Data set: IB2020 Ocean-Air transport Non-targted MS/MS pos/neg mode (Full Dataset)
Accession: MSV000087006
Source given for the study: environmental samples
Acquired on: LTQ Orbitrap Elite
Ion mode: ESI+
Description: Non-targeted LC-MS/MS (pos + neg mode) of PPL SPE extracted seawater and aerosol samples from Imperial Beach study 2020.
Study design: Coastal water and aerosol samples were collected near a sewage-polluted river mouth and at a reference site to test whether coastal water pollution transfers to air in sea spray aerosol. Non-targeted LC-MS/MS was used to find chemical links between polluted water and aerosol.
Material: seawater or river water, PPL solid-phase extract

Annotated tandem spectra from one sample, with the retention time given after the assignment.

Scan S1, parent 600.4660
[57.0693, 9] <C4H9+>
[71.0849, 17] <C5H11+>
[73.0641, 6] <C4H9O+>
[85.1004, 16] <C6H13+>
[87.0435, 6] <C4H7O2+>
[89.0589, 100] <C4H9O2+>
[95.0847, 2]
[97.1003, 4]
[99.1164, 3]
[107.0696, 6] <C4H11O3+>
[111.1161, 3]
[113.1318, 2]
[117.0902, 8] <C6H13O2+>
[130.0854, 6]
[131.0695, 4] <C6H11O3+>
[133.0850, 85] <C6H13O3+>
[177.1109, 24] <C8H17O4+>
[257.2447, 3]
[341.1936, 2]
[359.2035, 3]
[453.3511, 4]
Call: Composition C30H66NO10+; not identified further. Likely class: Organooxygen compounds. RT = 11.1 min

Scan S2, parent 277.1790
[72.0031, 2]
[111.1282, 2]
[129.0274, 2]
[135.0787, 3] <C9H11O+ (C8H14O2 lost)>
[137.0580, 6] <C8H9O2+ (C9H16O lost)>
[138.0535, 5]
[149.1862, 3]
[177.0897, 3] <C11H13O2+ (C6H12O lost)>
[189.1250, 4] <C13H17O+ (C4H8O2 lost)>
[193.9275, 3]
[203.0696, 2]
[203.1042, 4] <C13H15O2+ (C4H10O lost)>
[217.1200, 6] <C14H17O2+ (C3H8O lost)>
[219.1365, 5] <C14H19O2+ (C3H6O lost)>
[221.1154, 11] <C13H17O3+ (C4H8 lost)>
[223.9689, 3]
[231.1371, 10] <C15H19O2+ (C2H6O lost)>
[235.1678, 46] <C15H23O2+ (C2H2O lost)>
[259.0945, 6]
[259.1305, 7]
[259.1671, 4] <C17H23O2+ (H2O lost)>
[277.1772, 100] <precursor>
Call: Composition C17H25O3+; not identified further. RT = 15.2 min.
Structure candidates for C17H24O3 [M+H]+, most likely first: (2,6-ditert-butyl-4-formylphenyl) acetate, CC(=O)Oc1c(C(C)(C)C)cc(C=O)cc1C(C)(C)C: 0.09 | 1-(3,5-ditert-butyl-4-hydroxyphenyl)propane-1,2-dione, CC(=O)C(=O)c1cc(C(C)(C)C)c(O)c(C(C)(C)C)c1: 0.06 | (2,4-ditert-butyl-6-formylphenyl) acetate, CC(=O)Oc1c(C=O)cc(C(C)(C)C)cc1C(C)(C)C: 0.04 | 3,5-Di-tert-butyl-4-hydroxycinnamic acid, (E)-, CC(C)(C)c1cc(C=CC(=O)O)cc(C(C)(C)C)c1O: 0.04 | something else: 0.77

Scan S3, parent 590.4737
[348.2484, 22] <C19H35NNaO3+>
[349.2518, 3]
[362.2635, 2] <C20H37NNaO3+>
[363.2676, 1]
[590.4718, 100] <precursor>
Call: Likely formula C34H65NO5 ([M+Na]+, ion C34H65NNaO5+). Likely class: Carboxylic acids and derivatives. RT = 13.7 min.
Structure candidates for C34H65NO5 [M+Na]+, most likely first: CC(C)CCCCCCCCCCCC(=O)OC(CCCCCCCCCCCC(C)C)CC(=O)NCC(=O)O: 0.30 | NAGly 15:0/17:0, CCCCCCCCCCCCCCC(=O)OC(CCCCCCCC)CCCCCCCC(=O)NCC(=O)O: 0.19 | CCCCCCCCCCCCCCC(CC(=O)NCC(=O)O)OC(=O)CCCCCCCCCCCC(C)C: 0.06 | something else: 0.45

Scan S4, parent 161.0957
[91.0538, 1] <C7H7+ (C4H6O lost)>
[105.0689, 3] <C8H9+ (C3H4O lost)>
[117.0696, 1] <C9H9+ (C2H4O lost)>
[119.0842, 1] <C9H11+ (C2H2O lost)>
[131.0852, 1] <C10H11+ (CH2O lost)>
[133.0640, 3] <C9H9O+ (C2H4 lost)>
[133.1003, 6] <C10H13+ (CO lost)>
[143.0849, 1] <C11H11+ (H2O lost)>
[146.0711, 1] <C10H10O+•>
[161.0949, 100] <precursor>
Call: Composition C11H13O+; not identified further. RT = 15.1 min

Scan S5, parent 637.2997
[459.2148, 4]
[545.2507, 100] <C34H33N4O3+ (C3H8O3 lost)>
[546.2536, 2]
[563.2610, 7] <C34H35N4O4+ (C3H6O2 lost)>
[573.2454, 22] <C35H33N4O4+ (C2H8O2 lost)>
[577.2773, 4]
[605.2714, 34] <C36H37N4O5+ (CH4O lost)>
[637.2967, 21] <precursor>
Call: Likely formula C37H40N4O6 ([M+H]+, ion C37H41N4O6+). Likely class: Tetrapyrroles and derivatives. RT = 11.1 min.
Structure candidates for C37H40N4O6 [M+H]+, most likely first: C=Cc1c(C)c2cc3nc(c(CC(=O)OC)c4nc(cc5[nH]c(cc1[nH]2)c(C)c5CC)C(C)=C4C(=O)OC)C(=CCC(=O)OC)C3C: 0.26 | C=Cc1c(C)c2cc3nc(c(CCC(=O)OC)c4nc(cc5[nH]c(cc1[nH]2)c(C)c5CC)C(C)=C4C(=O)OC)C(CCC(=O)O)=C3C: 0.03 | something else: 0.71

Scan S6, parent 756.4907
[85.1001, 2]
[95.0849, 4] <C7H11+>
[97.0999, 2]
[109.1004, 4]
[137.1311, 2]
[191.0001, 4] <C6H7O5S+>
[211.2040, 15] <C14H27O+>
[229.2141, 3]
[285.2404, 100] <C17H33O3+>
[495.4375, 25] <C31H59O4+>
Call: [M+NH4]+ of SQDG 14:0_14:0, C37H70O12S (rule-based lipid annotation). RT = 12.5 min

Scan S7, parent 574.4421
[334.2328, 24] <C18H33NNaO3+>
[335.2363, 4]
[346.2331, 2] <C19H33NNaO3+>
[348.2484, 3] <C19H35NNaO3+>
[349.2536, 1]
[391.2237, 1]
[574.4399, 100] <precursor>
Call: Likely formula C33H61NO5 ([M+Na]+, ion C33H61NNaO5+). Likely class: Carboxylic acids and derivatives. RT = 12.6 min.
Structure candidates for C33H61NO5 [M+Na]+, most likely first: CC(C)CCCCCCCC=CCCC(=O)OC(CCCCCCCCCCC(C)C)CC(=O)NCC(=O)O: 0.24 | 2-[8-[(Z)-pentadec-9-enoyl]oxyhexadecanoylamino]acetic acid, CCCCCC=CCCCCCCCC(=O)OC(CCCCCCCC)CCCCCCC(=O)NCC(=O)O: 0.13 | something else: 0.63

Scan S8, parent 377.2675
[81.0693, 3]
[85.0642, 4]
[107.0849, 3]
[135.1160, 17] <C10H15+>
[149.0952, 7] <C10H13O+>
[153.1265, 15] <C10H17O+>
[163.1109, 5] <C11H15O+>
[163.1472, 9] <C12H19+>
[165.1263, 3]
[173.1314, 3]
[175.1107, 9] <C12H15O+>
[177.1263, 3]
[181.1577, 6] <C12H21O+ (C11H16O3 lost)>
[191.1056, 5] <C12H15O2+ (C11H22O2 lost)>
[203.1419, 5] <C14H19O+ (C9H18O3 lost)>
[227.1987, 4]
[231.1577, 14] <C12H23O4+ (C11H14 lost)>
[259.1888, 8] <C14H27O4+ (C9H10 lost)>
[261.1834, 27] <C17H25O2+ (C6H12O2 lost)>
[289.2146, 45] <C19H29O2+ (C4H8O2 lost)>
[317.2457, 16] <C21H33O2+ (C2H4O2 lost)>
[345.2404, 100] <C22H33O3+ (CH4O lost)>
Call: Composition C23H37O4+; not identified further. RT = 10.9 min

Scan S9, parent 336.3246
[81.0692, 20] <C6H9+>
[83.0852, 9] <C6H11+>
[95.0845, 24] <C7H11+>
[97.1004, 23] <C7H13+>
[109.1000, 24] <C8H13+>
[111.1160, 9] <C8H15+>
[114.0906, 10] <C6H12NO+>
[121.1003, 11] <C9H13+>
[123.1155, 22] <C9H15+>
[133.1007, 15] <C10H13+>
[135.1161, 19] <C10H15+>
[142.1221, 9] <C8H16NO+ (C14H26 lost)>
[147.1156, 9] <C11H15+ (C11H27NO lost)>
[149.1321, 13] <C11H17+ (C11H25NO lost)>
[156.1378, 9] <C9H18NO+ (C13H24 lost)>
[161.1319, 15] <C12H17+ (C10H25NO lost)>
[163.1474, 12] <C12H19+ (C10H23NO lost)>
[175.1479, 13]
[212.2005, 9]
[301.2871, 60] <C22H37+ (H2O + NH3 lost)>
[319.2975, 100] <C22H39O+ (NH3 lost)>
[336.3248, 71] <precursor>
Call: Composition C22H42NO+; not identified further. RT = 11.4 min

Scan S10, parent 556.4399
[57.0693, 8] <C4H9+>
[71.0848, 16] <C5H11+>
[73.0640, 5] <C4H9O+>
[85.1004, 17] <C6H13+>
[87.0432, 4] <C4H7O2+>
[89.0588, 100] <C4H9O2+>
[97.0999, 3]
[99.1161, 4]
[107.0694, 7] <C4H11O3+>
[111.1159, 3]
[117.0899, 6] <C6H13O2+>
[130.0854, 6]
[131.0694, 2]
[133.0849, 87] <C6H13O3+>
[151.0956, 2]
[169.1939, 2]
[177.1108, 24] <C8H17O4+>
[239.1475, 2]
[257.2455, 3]
[371.2262, 3]
Call: Composition C28H62NO9+; not identified further. RT = 11.1 min

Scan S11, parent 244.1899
[69.0694, 4] <C5H9+ (C8H17NO3 lost)>
[81.0692, 15] <C6H9+ (C7H17NO3 lost)>
[83.0847, 25] <C6H11+ (C7H15NO3 lost)>
[93.0690, 3] <C7H9+ (C6H17NO3 lost)>
[95.0847, 11] <C7H11+ (C6H15NO3 lost)>
[97.0639, 7] <C6H9O+ (C7H17NO2 lost)>
[97.1003, 31] <C7H13+ (C6H13NO3 lost)>
[107.0847, 13] <C8H11+ (C5H15NO3 lost)>
[109.0999, 4] <C8H13+ (C5H13NO3 lost)>
[111.0796, 8] <C7H11O+ (C6H15NO2 lost)>
[111.1158, 7]
[121.1002, 19] <C9H13+ (C4H13NO3 lost)>
[123.1160, 4] <C9H15+ (C4H11NO3 lost)>
[125.0946, 6] <C8H13O+ (C5H13NO2 lost)>
[133.1000, 4]
[163.1470, 100] <C12H19+ (CH7NO3 lost)>
[173.1322, 4] <C13H17+ (H9NO3 lost)>
[181.1575, 86] <C12H21O+ (CH5NO2 lost)>
[198.1837, 12] <C12H24NO+ (CH2O2 lost)>
[209.1526, 8] <C13H21O2+ (H2O + NH3 lost)>
[227.1618, 6] <C13H23O3+ (NH3 lost)>
[229.0992, 4]
Call: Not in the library, but it fragments like Brassylic acid (O=C(O)CCCCCCCCCCCC(=O)O) offset by -0.9840 = +HN -O. 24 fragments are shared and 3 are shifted. Likely C13H25NO3, observed as [M+H]+. The link is tentative. RT = 10.8 min

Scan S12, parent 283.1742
[62.9516, 2]
[64.0427, 2]
[66.0604, 2]
[84.0468, 2]
[89.0588, 100] <C4H9O2+ (C8H18O5 lost)>
[107.0698, 8] <C4H11O3+ (C8H16O4 lost)>
[125.8749, 2]
[133.0848, 82] <C6H13O3+ (C6H14O4 lost)>
[151.0958, 4]
[168.1394, 3]
[177.1109, 11] <C8H17O4+ (C4H10O3 lost)>
[223.7534, 2]
[232.7456, 3]
[237.1276, 3]
[239.1481, 6] <C10H23O6+ (C2H4O lost)>
[247.9030, 3]
[255.1366, 4]
[265.1224, 2]
[265.1581, 4]
Call: Composition C12H27O7+; not identified further. Likely class: Organooxygen compounds. Possibly formed in the source. RT = 15.9 min

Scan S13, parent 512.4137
[57.0693, 8] <C4H9+>
[71.0848, 16] <C5H11+>
[73.0640, 4] <C4H9O+>
[85.1003, 16] <C6H13+>
[87.0432, 4]
[89.0588, 100] <C4H9O2+>
[97.1003, 4]
[99.1159, 3]
[107.0694, 8] <C4H11O3+>
[111.1160, 4]
[117.0901, 6] <C6H13O2+>
[130.0853, 5]
[131.0688, 2]
[133.0848, 95] <C6H13O3+>
[151.0951, 3]
[169.1940, 3]
[177.1108, 26] <C8H17O4+>
[221.1360, 2]
[239.1476, 4]
[257.2471, 3]
[283.1723, 3]
[327.1988, 7] <C14H31O8+ (C12H27N lost)>
Call: Composition C26H58NO8+; not identified further. RT = 11.1 min

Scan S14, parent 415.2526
[53.9352, 3]
[65.9476, 3]
[89.0588, 100] <C4H9O2+>
[90.9355, 4]
[93.0169, 3]
[107.0695, 5] <C4H11O3+>
[112.8923, 3]
[133.0002, 4]
[133.0849, 75] <C6H13O3+>
[140.1178, 4]
[152.0186, 4]
[161.1689, 4]
[177.1110, 11] <C8H17O4+>
[192.1181, 4]
[214.7495, 3]
[330.9071, 3]
Call: Nonaethylene glycol, OCCOCCOCCOCCOCCOCCOCCOCCOCCO or a close isomer (C18H38O10, [M+H]+). Likely class: Organooxygen compounds. RT = 14.8 min.
Structure candidates for C18H38O10 [M+H]+, most likely first: Nonaethylene glycol, OCCOCCOCCOCCOCCOCCOCCOCCOCCO: 0.45 | something else: 0.55

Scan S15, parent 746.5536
[86.0956, 4] <C5H12N+>
[89.0591, 3]
[104.1060, 100] <C5H14NO+>
[132.1008, 39] <C6H14NO2+>
[178.1061, 7] <C7H16NO4+>
[227.2000, 4]
[472.3607, 4] <C26H50NO6+>
[491.2580, 5]
[492.2607, 9]
[495.2896, 3]
[496.2908, 5]
[746.5635, 27]
Call: Likely formula C44H75NO8 ([M+H]+, ion C44H76NO8+). Likely class: Glycerolipids. RT = 11.5 min

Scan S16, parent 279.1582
[72.1038, 14]
[89.0812, 13]
[144.8909, 14]
[145.1008, 14] <C11H13+ (C5H10O4 lost)>
[159.8452, 14]
[163.1109, 15] <C11H15O+ (C5H8O3 lost)>
[175.9027, 16]
[187.1106, 24] <C13H15O+ (C3H8O3 lost)>
[191.1057, 15] <C12H15O2+ (C4H8O2 lost)>
[205.0844, 17] <C12H13O3+ (C4H10O lost)>
[205.1215, 14] <C13H17O2+ (C3H6O2 lost)>
[215.1056, 38] <C14H15O2+ (C2H8O2 lost)>
[219.1004, 26] <C13H15O3+ (C3H8O lost)>
[233.1161, 39] <C14H17O3+ (C2H6O lost)>
[233.1520, 23] <C15H21O2+ (CH2O2 lost)>
[261.1110, 35]
[261.1468, 51] <C16H21O3+ (H2O lost)>
[279.1583, 100] <precursor>
Call: Composition C16H23O4+; not identified further. RT = 15.9 min

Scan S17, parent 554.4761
[81.0691, 4]
[83.0849, 6] <C6H11+>
[90.0542, 100] <C3H8NO2+>
[95.0848, 6] <C7H11+>
[97.1005, 5] <C7H13+>
[100.9467, 4]
[109.1004, 6] <C8H13+>
[111.1154, 4]
[119.0765, 4]
[121.1005, 4]
[123.1157, 7] <C9H15+>
[135.1159, 7] <C10H15+>
[149.1309, 8] <C11H17+>
[205.1947, 10]
[223.2040, 6] <C15H27O+>
[252.2304, 13] <C16H30NO+>
[312.2515, 56] <C18H34NO3+>
[330.2627, 5]
[342.8119, 3]
[380.1407, 4]
[389.1447, 3]
[408.1526, 4]
Call: Likely formula C33H63NO5 ([M+H]+, ion C33H64NO5+). Likely class: Carboxylic acids and derivatives. RT = 13.2 min.
Structure candidates for C33H63NO5 [M+H]+, most likely first: COC(=O)CNC(=O)CC(CCCCCCCCCC(C)C)OC(=O)CCCCCCCCCCCC(C)C (in silico): 0.21 | something else: 0.79

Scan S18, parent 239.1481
[89.0588, 100] <C4H9O2+ (C6H14O4 lost)>
[107.0694, 5] <C4H11O3+ (C6H12O3 lost)>
[130.0847, 7]
[133.0849, 71] <C6H13O3+ (C4H10O3 lost)>
[151.0951, 7] <C6H15O4+ (C4H8O2 lost)>
[165.0903, 3]
[177.1118, 7] <C8H17O4+ (C2H6O2 lost)>
[179.0687, 3]
[179.1048, 3]
[195.1223, 5]
[200.9173, 4]
[203.8826, 7]
[207.0998, 3]
[218.9270, 7]
[221.1154, 4]
[221.8926, 4]
[226.8988, 3]
[228.9125, 4]
[233.8925, 17]
[233.9220, 2]
[239.1445, 17] <precursor>
Call: Composition C10H23O6+; not identified further. Likely class: Organooxygen compounds. Possibly formed in the source. RT = 14.3 min

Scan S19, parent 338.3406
[69.0692, 12] <C5H9+>
[81.0692, 12] <C6H9+>
[83.0848, 22] <C6H11+>
[95.0847, 18] <C7H11+>
[97.1003, 28] <C7H13+>
[100.0748, 11] <C5H10NO+>
[109.1003, 16] <C8H13+>
[111.1160, 20] <C8H15+>
[114.0905, 17] <C6H12NO+>
[121.1002, 13] <C9H13+>
[123.1159, 10] <C9H15+>
[125.1316, 9] <C9H17+>
[128.1061, 14] <C7H14NO+>
[135.1159, 21] <C10H15+>
[142.1217, 10] <C8H16NO+ (C14H28 lost)>
[149.1315, 18] <C11H17+ (C11H27NO lost)>
[156.1372, 9] <C9H18NO+ (C13H26 lost)>
[163.1470, 13] <C12H19+ (C10H25NO lost)>
[177.1628, 9] <C13H21+ (C9H23NO lost)>
[303.3027, 48] <C22H39+ (H2O + NH3 lost)>
[321.3130, 42] <C22H41O+ (NH3 lost)>
[338.3395, 100] <precursor>
Call: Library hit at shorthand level: FA 22:1 amide | C22H43NO | [M+H]+. The chain is known only by its carbons and double bonds. RT = 10.5 min

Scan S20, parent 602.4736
[348.2504, 1]
[362.2641, 32] <C20H37NNaO3+>
[363.2671, 4]
[602.4711, 100] <precursor>
Call: Likely formula C35H65NO5 ([M+Na]+, ion C35H65NNaO5+). Likely class: Carboxylic acids and derivatives. RT = 13.5 min.
Structure candidates for C35H65NO5 [M+Na]+, most likely first: COC(=O)CNC(=O)CC(CCCCCCCCCCCC(C)C)OC(=O)CCC=CCCCCCCCC(C)C: 0.13 | 2-[9-[(Z)-pentadec-9-enoyl]oxyoctadecanoylamino]acetic acid, CCCCCC=CCCCCCCCC(=O)OC(CCCCCCCCC)CCCCCCCC(=O)NCC(=O)O: 0.12 | CC(C)CCCCCCCC=CCCC(=O)OC(CCCCCCCCCCCCC(C)C)CC(=O)NCC(=O)O (in silico): 0.07 | something else: 0.68

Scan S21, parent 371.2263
[74.0299, 3]
[87.0435, 6] <C4H7O2+>
[89.0589, 100] <C4H9O2+>
[107.0695, 10] <C4H11O3+>
[130.0357, 3]
[130.0853, 6]
[133.0849, 100] <C6H13O3+>
[142.1607, 3]
[147.0636, 3]
[151.0950, 3]
[160.0063, 3]
[177.1111, 14] <C8H17O4+ (C8H18O5 lost)>
[195.0530, 3]
[325.7235, 5]
[363.2962, 3]
Call: Octaethylene glycol, OCCOCCOCCOCCOCCOCCOCCOCCO or a close isomer (C16H34O9, [M+H]+). Likely class: Organooxygen compounds. RT = 14.4 min.
Structure candidates for C16H34O9 [M+H]+, most likely first: Octaethylene glycol, OCCOCCOCCOCCOCCOCCOCCOCCO: 0.46 | something else: 0.54

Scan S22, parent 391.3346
[69.0693, 11] <C5H9+>
[71.0849, 6] <C5H11+>
[81.0692, 10] <C6H9+>
[83.0848, 57] <C6H11+>
[95.0848, 5] <C7H11+>
[97.1003, 10] <C7H13+>
[109.1004, 6] <C8H13+>
[149.0223, 5]
[157.0999, 8] <C12H13+>
[183.1158, 10] <C14H15+>
[185.1320, 5] <C14H17+>
[199.1469, 6] <C15H19+ (C14H24 lost)>
[211.1472, 7] <C16H19+ (C13H24 lost)>
[213.1620, 5] <C16H21+ (C13H22 lost)>
[225.1626, 6] <C17H21+ (C12H22 lost)>
[251.0452, 10]
[251.1782, 21] <C19H23+ (C10H20 lost)>
[252.1859, 11] <C19H24+•>
[253.1935, 12] <C19H25+ (C10H18 lost)>
[293.2245, 23] <C22H29+ (C7H14 lost)>
[307.2404, 9] <C23H31+ (C6H12 lost)>
[391.3333, 100] <precursor>
Call: Composition C29H43+; not identified further. Likely class: Steroids and steroid derivatives. RT = 10.4 min.
Structure candidates for C29H46O2 [M+H-2H2O]+, most likely first: CCC(C=CC(C)C1CC=C2C3=C(CCC21C)C1(C)CCC(O)CC1(O)CC3)C(C)C: 0.10 | something else: 0.90
